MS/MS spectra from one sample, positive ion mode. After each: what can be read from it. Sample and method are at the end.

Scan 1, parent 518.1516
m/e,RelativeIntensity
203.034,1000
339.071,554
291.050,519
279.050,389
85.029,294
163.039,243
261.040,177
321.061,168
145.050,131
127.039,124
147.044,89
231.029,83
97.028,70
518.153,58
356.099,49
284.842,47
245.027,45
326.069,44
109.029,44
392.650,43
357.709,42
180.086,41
Ion C21H28NO14+, likely [M+NH4]+ of C21H24O14; structure open. Observed at 2.1 min.
Peaks:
- 85.029 = C4H5O2+
- 97.028 = C5H5O2+
- 109.029 = C6H5O2+
- 127.039 = C6H7O3+
- 145.050 = C6H9O4+
- 147.044 = C9H7O2+
- 163.039 = C9H7O3+
- 180.086 = C6H14NO5+
- 203.034 = C11H7O4+
- 231.029 = C12H7O5+
- 261.040 = C13H9O6+
- 279.050 = C13H11O7+
- 291.050 = C14H11O7+
- 321.061 = C15H13O8+
- 339.071 = C15H15O9+
- 356.099 = C15H18NO9+
- 518.153 = precursor

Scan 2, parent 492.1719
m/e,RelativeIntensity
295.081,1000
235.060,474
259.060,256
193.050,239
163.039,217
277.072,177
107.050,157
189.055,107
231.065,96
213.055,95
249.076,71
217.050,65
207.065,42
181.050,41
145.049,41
Ion C20H30NO13+, likely [M+NH4]+ of C20H26O13; structure open. Observed at 2.7 min.
Peaks:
- 107.050 = C7H7O+
- 145.049 = C6H9O4+
- 163.039 = C9H7O3+
- 181.050 = C9H9O4+
- 189.055 = C11H9O3+
- 193.050 = C10H9O4+
- 207.065 = C11H11O4+
- 213.055 = C13H9O3+
- 217.050 = C12H9O4+
- 231.065 = C13H11O4+
- 235.060 = C12H11O5+
- 249.076 = C13H13O5+
- 259.060 = C14H11O5+
- 295.081 = C14H15O7+

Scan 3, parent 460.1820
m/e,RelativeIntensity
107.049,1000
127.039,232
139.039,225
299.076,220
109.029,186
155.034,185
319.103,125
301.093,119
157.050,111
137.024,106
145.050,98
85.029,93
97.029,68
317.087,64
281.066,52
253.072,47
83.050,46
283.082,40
Ion C20H30NO11+, likely [M+NH4]+ of C20H26O11; structure open. Observed at 2.7 min.
Peaks:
- 83.050 = C5H7O+
- 85.029 = C4H5O2+
- 97.029 = C5H5O2+
- 107.049 = C7H7O+
- 109.029 = C6H5O2+
- 127.039 = C6H7O3+
- 137.024 = C7H5O3+
- 139.039 = C7H7O3+
- 145.050 = C6H9O4+
- 155.034 = C7H7O4+
- 157.050 = C7H9O4+
- 253.072 = C12H13O6+
- 281.066 = C13H13O7+
- 283.082 = C13H15O7+
- 299.076 = C13H15O8+
- 301.093 = C13H17O8+
- 317.087 = C13H17O9+
- 319.103 = C13H19O9+

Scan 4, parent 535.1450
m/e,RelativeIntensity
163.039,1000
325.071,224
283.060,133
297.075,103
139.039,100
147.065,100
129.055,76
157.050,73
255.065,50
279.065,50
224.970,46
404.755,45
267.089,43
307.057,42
Ion C25H27O13+, likely [M+H]+ of C25H26O13; structure open. Observed at 2.9 min.
Peaks:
- 129.055 = C6H9O3+
- 139.039 = C7H7O3+
- 147.065 = C6H11O4+
- 157.050 = C7H9O4+
- 163.039 = C9H7O3+
- 255.065 = C15H11O4+
- 279.065 = C17H11O4+
- 283.060 = C16H11O5+
- 297.075 = C17H13O5+
- 325.071 = C18H13O6+

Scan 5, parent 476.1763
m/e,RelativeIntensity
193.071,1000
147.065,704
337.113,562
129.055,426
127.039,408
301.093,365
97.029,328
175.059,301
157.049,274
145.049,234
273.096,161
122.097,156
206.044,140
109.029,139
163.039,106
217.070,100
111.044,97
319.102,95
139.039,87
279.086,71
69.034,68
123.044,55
Best ion formula, uncertain: C20H30NO12+. Observed at 3.1 min.
Peaks:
- 69.034 = C4H5O+
- 97.029 = C5H5O2+
- 109.029 = C6H5O2+
- 111.044 = C6H7O2+
- 123.044 = C7H7O2+
- 127.039 = C6H7O3+
- 129.055 = C6H9O3+
- 139.039 = C7H7O3+
- 145.049 = C6H9O4+
- 147.065 = C6H11O4+
- 157.049 = C7H9O4+
- 163.039 = C9H7O3+
- 175.059 = C7H11O5+
- 193.071 = C7H13O6+
- 206.044 = C10H8NO4+
- 217.070 = C9H13O6+
- 273.096 = C12H17O7+
- 279.086 = C14H15O6+
- 301.093 = C13H17O8+
- 319.102 = C13H19O9+
- 337.113 = C13H21O10+

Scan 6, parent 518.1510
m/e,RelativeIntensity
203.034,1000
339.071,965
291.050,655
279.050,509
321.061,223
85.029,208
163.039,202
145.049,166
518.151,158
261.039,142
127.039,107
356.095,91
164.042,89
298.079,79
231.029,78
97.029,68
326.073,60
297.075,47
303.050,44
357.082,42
Ion C21H28NO14+, likely [M+NH4]+ of C21H24O14; structure open. Observed at 3.3 min.
Peaks:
- 85.029 = C4H5O2+
- 97.029 = C5H5O2+
- 127.039 = C6H7O3+
- 145.049 = C6H9O4+
- 163.039 = C9H7O3+
- 203.034 = C11H7O4+
- 231.029 = C12H7O5+
- 261.039 = C13H9O6+
- 279.050 = C13H11O7+
- 291.050 = C14H11O7+
- 321.061 = C15H13O8+
- 326.073 = C10H16NO11+
- 339.071 = C15H15O9+
- 357.082 = C15H17O10+
- 518.151 = precursor

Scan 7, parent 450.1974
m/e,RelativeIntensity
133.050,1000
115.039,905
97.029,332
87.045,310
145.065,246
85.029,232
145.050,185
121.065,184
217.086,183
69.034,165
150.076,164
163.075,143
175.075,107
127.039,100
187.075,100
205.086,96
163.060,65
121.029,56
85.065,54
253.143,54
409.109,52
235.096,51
osmanthuside H, OCC1(O)COC(OCC2OC(OCCc3ccc(O)cc3)C(O)C(O)C2O)C1O or a close isomer (C19H28O11, [M+NH4]+). Observed at 3.4 min.
Peaks:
- 69.034 = C4H5O+
- 85.029 = C4H5O2+
- 85.065 = C5H9O+
- 87.045 = C4H7O2+
- 97.029 = C5H5O2+
- 115.039 = C5H7O3+
- 121.029 = C7H5O2+
- 121.065 = C8H9O+
- 127.039 = C6H7O3+
- 133.050 = C5H9O4+
- 145.050 = C6H9O4+
- 145.065 = C10H9O+
- 150.076 = C5H12NO4+
- 163.060 = C6H11O5+
- 163.075 = C10H11O2+
- 175.075 = C11H11O2+
- 187.075 = C12H11O2+
- 205.086 = C12H13O3+
- 217.086 = C13H13O3+
- 235.096 = C13H15O4+
- 253.143 = C14H21O4+

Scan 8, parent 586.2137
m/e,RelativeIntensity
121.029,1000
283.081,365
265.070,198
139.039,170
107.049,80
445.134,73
Ion C26H36NO14+, likely [M+NH4]+ of C26H32O14; structure open. Observed at 3.6 min.
Peaks:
- 107.049 = C7H7O+
- 121.029 = C7H5O2+
- 139.039 = C7H7O3+
- 265.070 = C13H13O6+
- 283.081 = C13H15O7+
- 445.134 = C19H25O12+

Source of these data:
Species: Nandina domestica
MS platform: Orbitrap Fusion
Setting: botanical garden, adult live plants
Material: leaf
Dataset: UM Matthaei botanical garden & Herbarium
Tags: Plant peptides
